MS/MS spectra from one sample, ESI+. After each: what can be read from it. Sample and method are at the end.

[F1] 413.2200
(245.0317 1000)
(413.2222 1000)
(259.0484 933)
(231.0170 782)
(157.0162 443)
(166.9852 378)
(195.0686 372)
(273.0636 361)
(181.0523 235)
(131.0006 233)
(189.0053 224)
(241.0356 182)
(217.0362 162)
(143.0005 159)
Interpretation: Unknown. RT = 7.8 min

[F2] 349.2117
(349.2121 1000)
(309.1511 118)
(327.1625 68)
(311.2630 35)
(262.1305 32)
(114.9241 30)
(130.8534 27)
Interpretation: Unknown. RT = 7.8 min

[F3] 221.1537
(221.1540 1000) (C14H21O2+ (precursor))
(161.1325 516) (C12H17+)
(203.1428 310) (C14H19O+)
(156.9698 258)
(95.0856 251) (C7H11+)
(81.0700 248) (C6H9+)
(109.1011 188) (C8H13+)
(119.0857 182) (C9H11+)
(93.0698 179) (C7H9+)
(185.1326 174) (C14H17+)
(121.1013 172) (C9H13+)
(175.1482 153) (C13H19+)
(138.9590 146)
(67.0545 122) (C5H7+)
Interpretation: The ion is C14H21O2+. RT = 7.8 min

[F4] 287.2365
(287.2368 1000) (C20H31O+ (precursor))
(269.2262 567) (C20H29+)
(131.0856 277) (C10H11+)
(105.0701 235) (C8H9+)
(171.1167 141) (C13H15+)
(145.1014 138) (C11H13+)
(157.1017 137) (C12H13+)
(71.0858 110) (C5H11+)
(133.1010 102) (C10H13+)
(117.0698 100) (C9H9+)
(243.2106 93) (C18H27+)
(161.0959 91) (C11H13O+)
(135.1169 85) (C10H15+)
(213.1644 79) (C16H21+)
Interpretation: The ion is C20H31O+. RT = 7.8 min

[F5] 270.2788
(270.2788 1000) (C17H36NO+ (precursor))
(158.1539 190) (C9H20NO+)
(71.0859 157) (C5H11+)
(57.0704 103) (C4H9+)
(202.2337 29)
(100.0452 26)
Interpretation: Likely formula C17H35NO ([M+H]+, ion C17H36NO+). RT = 7.8 min.
Possible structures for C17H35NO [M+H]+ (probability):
- N,N-bis(2-ethylhexyl)formamide, CCCCC(CC)CN(C=O)CC(CC)CCCC (0.28)
- N,N-dioctylformamide, CCCCCCCCN(C=O)CCCCCCCC (0.06)
- N-octylnonanamide, CCCCCCCCNC(=O)CCCCCCCC (0.04)
- something else (0.62)

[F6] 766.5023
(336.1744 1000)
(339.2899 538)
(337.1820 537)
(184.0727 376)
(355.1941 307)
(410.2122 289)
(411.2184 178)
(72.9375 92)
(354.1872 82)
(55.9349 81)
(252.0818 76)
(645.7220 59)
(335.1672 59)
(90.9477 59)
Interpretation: Unknown. RT = 7.9 min

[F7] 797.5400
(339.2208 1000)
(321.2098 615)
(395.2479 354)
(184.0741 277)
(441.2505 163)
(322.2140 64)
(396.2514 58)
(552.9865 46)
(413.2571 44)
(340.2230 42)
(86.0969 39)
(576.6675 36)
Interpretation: No annotation. RT = 7.9 min

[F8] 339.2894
(339.2896 1000) (C21H39O3+ (precursor))
(69.0703 388) (C5H9+)
(83.0857 386) (C6H11+)
(95.0854 364) (C7H11+)
(81.0700 329) (C6H9+)
(97.1012 276) (C7H13+)
(57.0704 238) (C4H9+)
(55.0547 238) (C4H7+)
(67.0546 233) (C5H7+)
(121.1010 233) (C9H13+)
(111.1168 102) (C8H15+)
(107.0854 102) (C8H11+)
(109.1013 101) (C8H13+)
(135.1168 99) (C10H15+)
Interpretation: Likely formula C21H40O4 ([M+H-H2O]+, ion C21H39O3+). Class: Glycerolipids. RT = 8.1 min

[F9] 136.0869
(136.0870 1000) (C7H10N3+ (precursor))
(109.0761 576) (C6H9N2+)
(94.8998 358)
(95.0605 193) (C5H7N2+)
(81.0699 53) (C6H9+)
(93.0701 52)
(96.0683 46)
(94.0651 43) (C6H8N+)
(70.9423 40)
(69.0452 36) (C3H5N2+)
(95.0857 33)
(116.9718 33)
(117.9596 33)
(119.0608 31) (C7H7N2+)
Interpretation: The ion is C7H10N3+. RT = 8.1 min

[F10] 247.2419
(247.2421 1000) (C18H31+ (precursor))
(121.1012 556) (C9H13+)
(135.1169 477) (C10H15+)
(95.0856 352) (C7H11+)
(107.0855 348) (C8H11+)
(81.0701 328) (C6H9+)
(93.0700 318) (C7H9+)
(149.1326 315) (C11H17+)
(163.1481 256) (C12H19+)
(109.1013 220) (C8H13+)
(177.1637 167) (C13H21+)
(67.0546 148) (C5H7+)
(79.0544 130) (C6H7+)
(124.0870 116)
Interpretation: The ion is C18H31+. RT = 8.3 min

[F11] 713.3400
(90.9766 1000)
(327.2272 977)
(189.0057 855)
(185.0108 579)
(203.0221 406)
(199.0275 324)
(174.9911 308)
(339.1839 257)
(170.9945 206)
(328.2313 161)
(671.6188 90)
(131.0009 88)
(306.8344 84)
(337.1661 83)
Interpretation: Unknown. RT = 8.3 min

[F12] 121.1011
(93.0700 1000) (C7H9+)
(121.1011 775) (C9H13+ (precursor))
(79.0544 565) (C6H7+)
(105.0698 178) (C8H9+)
(67.0546 174) (C5H7+)
(71.9406 122)
(95.0604 117)
(91.0543 107) (C7H7+)
(62.9296 51)
(80.9303 38)
(94.0653 32)
Interpretation: The ion is C9H13+. RT = 8.3 min

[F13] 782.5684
(184.0734 1000)
(86.0965 191) (C5H12N+)
(146.9818 133) (C2H5NaO4P+)
(124.9998 58)
Interpretation: The ion is C42H82NNaO8P+. Class: Glycerophospholipids. RT = 8.5 min

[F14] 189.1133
(189.1140 1000) (C10H13N4+ (precursor))
(148.0871 298) (C8H10N3+)
(172.0870 153) (C10H10N3+)
(107.0605 91) (C6H7N2+)
(149.0824 77) (C7H9N4+)
(149.0236 75)
(173.0829 61) (C9H9N4+)
(108.0552 44) (C5H6N3+)
(149.0713 42)
(150.0656 40)
(132.0560 36) (C7H6N3+)
(156.9701 34)
(185.1865 33)
(162.1032 32) (C9H12N3+)
Interpretation: The ion is C10H13N4+. RT = 8.6 min

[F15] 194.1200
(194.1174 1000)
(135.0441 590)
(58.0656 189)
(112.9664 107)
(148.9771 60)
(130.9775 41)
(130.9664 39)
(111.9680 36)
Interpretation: No confident match or formula. RT = 8.7 min

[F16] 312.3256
(312.3264 1000) (C20H42NO+ (precursor))
(57.0705 96) (C4H9+)
(71.0859 63) (C5H11+)
(81.0706 56) (C6H9+)
(85.1018 50) (C6H13+)
(116.1078 46) (C6H14NO+)
(120.9586 46)
Interpretation: Likely formula C20H41NO ([M+H]+, ion C20H42NO+). RT = 8.7 min

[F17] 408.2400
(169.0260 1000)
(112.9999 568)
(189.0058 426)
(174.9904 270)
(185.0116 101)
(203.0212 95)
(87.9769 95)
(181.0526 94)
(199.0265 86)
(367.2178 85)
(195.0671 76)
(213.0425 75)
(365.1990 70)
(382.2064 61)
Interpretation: Not annotated. RT = 8.9 min

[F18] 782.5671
(184.0734 1000)
(146.9818 463) (C2H5NaO4P+)
(86.0965 329) (C5H12N+)
(125.0000 63)
(599.5002 58) (C37H68NaO4+)
(95.0855 41) (C7H11+)
(81.0700 39)
(83.0855 38)
(57.0704 33)
(67.0545 31)
(185.0767 30)
Interpretation: The ion is C42H82NNaO8P+. Class: Glycerophospholipids. RT = 9.0 min

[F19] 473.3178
(361.1929 1000) (C21H30O3P+)
(305.1298 522) (C17H22O3P+)
(249.0675 373) (C13H14O3P+)
(417.2557 313) (C25H38O3P+)
(362.1960 105)
(57.0704 88) (C4H9+)
(418.2604 58)
(473.3195 56) (C29H46O3P+ (precursor))
(306.1333 42)
Interpretation: Likely formula C29H45O3P ([M+H]+, ion C29H46O3P+). Class: Benzene and substituted derivatives. RT = 9.0 min.
Possible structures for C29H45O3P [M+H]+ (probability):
- CC(C)(C)c1ccc(OP(C)(=O)Oc2ccc(C(C)(C)C)cc2C(C)(C)C)c(C(C)(C)C)c1 (0.25)
- bis(2,4-ditert-butylphenyl) methyl phosphite, COP(Oc1ccc(C(C)(C)C)cc1C(C)(C)C)Oc1ccc(C(C)(C)C)cc1C(C)(C)C (0.14)
- Cc1cc(C(C)(C)C)c(OP(O)Oc2ccc(C(C)(C)C)cc2C(C)(C)C)c(C(C)(C)C)c1 (0.11)
- something else (0.50)

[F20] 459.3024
(347.1771 1000) (C20H28O3P+)
(291.1139 726) (C16H20O3P+)
(235.0516 576) (C12H12O3P+)
(57.0703 180) (C4H9+)
(403.2388 93) (C24H36O3P+)
(348.1812 64)
(356.1757 44)
Interpretation: Likely formula C28H43O3P ([M+H]+, ion C28H44O3P+). Class: Benzene and substituted derivatives. RT = 9.1 min.
Possible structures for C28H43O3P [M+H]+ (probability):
- bis(2,4-ditert-butylphenyl) hydrogen phosphite, CC(C)(C)c1ccc(OP(O)Oc2ccc(C(C)(C)C)cc2C(C)(C)C)c(C(C)(C)C)c1 (0.49)
- bis(3,5-ditert-butylphenyl) hydrogen phosphite, CC(C)(C)c1cc(OP(O)Oc2cc(C(C)(C)C)cc(C(C)(C)C)c2)cc(C(C)(C)C)c1 (0.03)
- bis(3,4-ditert-butylphenyl) hydrogen phosphite, CC(C)(C)c1ccc(OP(O)Oc2ccc(C(C)(C)C)c(C(C)(C)C)c2)cc1C(C)(C)C (0.03)
- something else (0.45)

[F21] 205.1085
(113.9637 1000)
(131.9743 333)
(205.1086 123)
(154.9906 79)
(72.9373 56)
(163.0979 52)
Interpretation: Unassigned. RT = 9.4 min

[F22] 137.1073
(137.1072 1000) (C8H13N2+ (precursor))
(109.0759 125) (C6H9N2+)
(95.0606 120) (C5H7N2+)
(97.0756 36) (C5H9N2+)
(56.0500 34) (C3H6N+)
(94.0651 28) (C6H8N+)
(110.0601 26)
(54.9473 25)
(96.0445 23)
(70.9419 22)
(96.0806 22) (C6H10N+)
(110.0708 21)
(54.0345 18) (C3H4N+)
(119.0595 17)
Interpretation: The ion is C8H13N2+. RT = 9.4 min.
Possible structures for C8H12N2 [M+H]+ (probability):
- 2-ethyl-3,5-dimethylpyrazine, CCc1ncc(C)nc1C (0.14)
- 2,3,5,6-Tetramethylpyrazine, Cc1nc(C)c(C)nc1C (0.06)
- 3-Ethyl-2,5-dimethylpyrazine, CCc1nc(C)cnc1C (0.06)
- 2-Isopropyl-5-methylpyrazine, Cc1cnc(C(C)C)cn1 (0.04)
- 5-Ethyl-2,3-dimethylpyrazine, CCc1cnc(C)c(C)n1 (0.03)
- something else (0.67)

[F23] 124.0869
(124.0870 1000) (C6H10N3+ (precursor))
(83.0605 59) (C4H7N2+)
(107.0603 30) (C6H7N2+)
(84.0445 23)
(84.0558 13) (C3H6N3+)
(116.9716 5)
Interpretation: The ion is C6H10N3+. Class: Diazines. RT = 9.4 min

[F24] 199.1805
(74.0967 1000) (C4H12N+)
(100.0758 339) (C5H10NO+)
(199.1815 220) (C11H23N2O+ (precursor))
(117.9601 163)
(133.9745 47)
(158.1548 42) (C9H20NO+)
(75.1003 37)
(72.0449 35)
(75.0667 32)
(90.0917 31)
Interpretation: Likely formula C11H22N2O ([M+H]+, ion C11H23N2O+). Class: Organic carbonic acids and derivatives. RT = 9.5 min.
Possible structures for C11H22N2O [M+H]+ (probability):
- 3-cyclohexyl-1,1-diethylurea, CCN(CC)C(=O)NC1CCCCC1 (0.35)
- something else (0.65)

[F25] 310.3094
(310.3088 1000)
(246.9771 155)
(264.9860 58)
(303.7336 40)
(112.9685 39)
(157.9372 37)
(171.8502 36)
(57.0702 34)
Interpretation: Unknown. RT = 9.5 min

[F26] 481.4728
(226.2167 1000) (C14H28NO+)
(282.2787 965) (C18H36NO+)
(225.2330 302) (C14H29N2+)
(243.2432 251) (C14H31N2O+)
(281.2946 239) (C18H37N2+)
(299.3052 190) (C18H39N2O+)
(198.1851 178) (C12H24NO+)
(310.3086 113)
(283.2818 77)
(227.2208 57)
(481.4738 34) (C30H61N2O2+ (precursor))
(254.2481 31)
Interpretation: Likely formula C30H60N2O2 ([M+H]+, ion C30H61N2O2+). RT = 9.7 min.
Possible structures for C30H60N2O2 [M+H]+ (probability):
- CCCCCCCCCCCCCCCC(=O)NCCNC(=O)CCCCCCCCCCC (in silico) (0.18)
- something else (0.82)

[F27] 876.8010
(577.5184 1000) (C37H69O4+)
(95.0856 860) (C7H11+)
(81.0701 821) (C6H9+)
(83.0857 575) (C6H11+)
(69.0702 572) (C5H9+)
(109.1013 519) (C8H13+)
(67.0546 496) (C5H7+)
(57.0704 439) (C4H9+)
(603.5351 417) (C39H71O4+)
(97.1013 370) (C7H13+)
(71.0858 347) (C5H11+)
(121.1011 342) (C9H13+)
(55.0548 285) (C4H7+)
(135.1167 283) (C10H15+)
Interpretation: [M+NH4]+ of TG 52:2, C55H102O6 (rule-based lipid annotation). RT = 9.7 min

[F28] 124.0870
(124.0870 1000) (C6H10N3+ (precursor))
(83.0606 61) (C4H7N2+)
(107.0603 38) (C6H7N2+)
(116.9721 31)
(84.0445 26)
(84.0558 25) (C3H6N3+)
(97.8820 7)
(99.9003 7)
(75.1004 6)
Interpretation: The ion is C6H10N3+. Class: Diazines. RT = 9.9 min

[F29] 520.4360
(177.0546 1000) (C10H9O3+)
(149.0594 161) (C9H9O2+)
(57.0704 139) (C4H9+)
(233.1172 67) (C14H17O3+)
(71.0860 44) (C5H11+)
(314.8242 32)
Interpretation: Likely formula C32H54O4 ([M+NH4]+, ion C32H58NO4+). RT = 10.0 min

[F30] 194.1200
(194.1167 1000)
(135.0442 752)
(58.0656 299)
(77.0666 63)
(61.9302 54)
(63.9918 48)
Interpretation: No confident match or formula. RT = 10.1 min

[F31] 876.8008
(95.0856 1000) (C7H11+)
(577.5185 967) (C37H69O4+)
(81.0701 762) (C6H9+)
(69.0702 559) (C5H9+)
(83.0857 547) (C6H11+)
(57.0703 497) (C4H9+)
(109.1013 479) (C8H13+)
(71.0858 477) (C5H11+)
(603.5341 441) (C39H71O4+)
(67.0546 419) (C5H7+)
(97.1013 376) (C7H13+)
(135.1171 303) (C10H15+)
(85.1012 279) (C6H13+)
(121.1013 266) (C9H13+)
Interpretation: Level 3: TG 52:2 | C55H102O6 | [M+NH4]+. RT = 10.2 min

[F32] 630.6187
(264.2684 1000) (C18H34N+)
(252.2686 108) (C17H34N+)
(282.2789 103) (C18H36NO+)
(265.2720 97)
(82.0656 37)
(614.9648 30)
Interpretation: Cer 18:1;O2/24:1, C42H81NO3, [M+H-H2O]+; ceramide by its class-specific fragments. RT = 10.6 min

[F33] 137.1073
(137.1074 1000) (C8H13N2+ (precursor))
(96.0807 41) (C6H10N+)
(95.0602 37) (C5H7N2+)
(109.0762 37) (C6H9N2+)
(51.9128 29)
Interpretation: The ion is C8H13N2+. RT = 10.8 min

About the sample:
Species: Mus musculus
Instrument: Q Exactive
Study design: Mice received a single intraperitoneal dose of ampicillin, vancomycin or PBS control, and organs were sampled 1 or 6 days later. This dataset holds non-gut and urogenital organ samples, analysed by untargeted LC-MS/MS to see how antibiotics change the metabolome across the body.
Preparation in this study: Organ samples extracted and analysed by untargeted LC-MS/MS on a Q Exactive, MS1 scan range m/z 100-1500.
This injection: sex: female; material: trachea
Title: ABX 3D Mouse Plates 22-28
Keywords: 3DMouse
MassIVE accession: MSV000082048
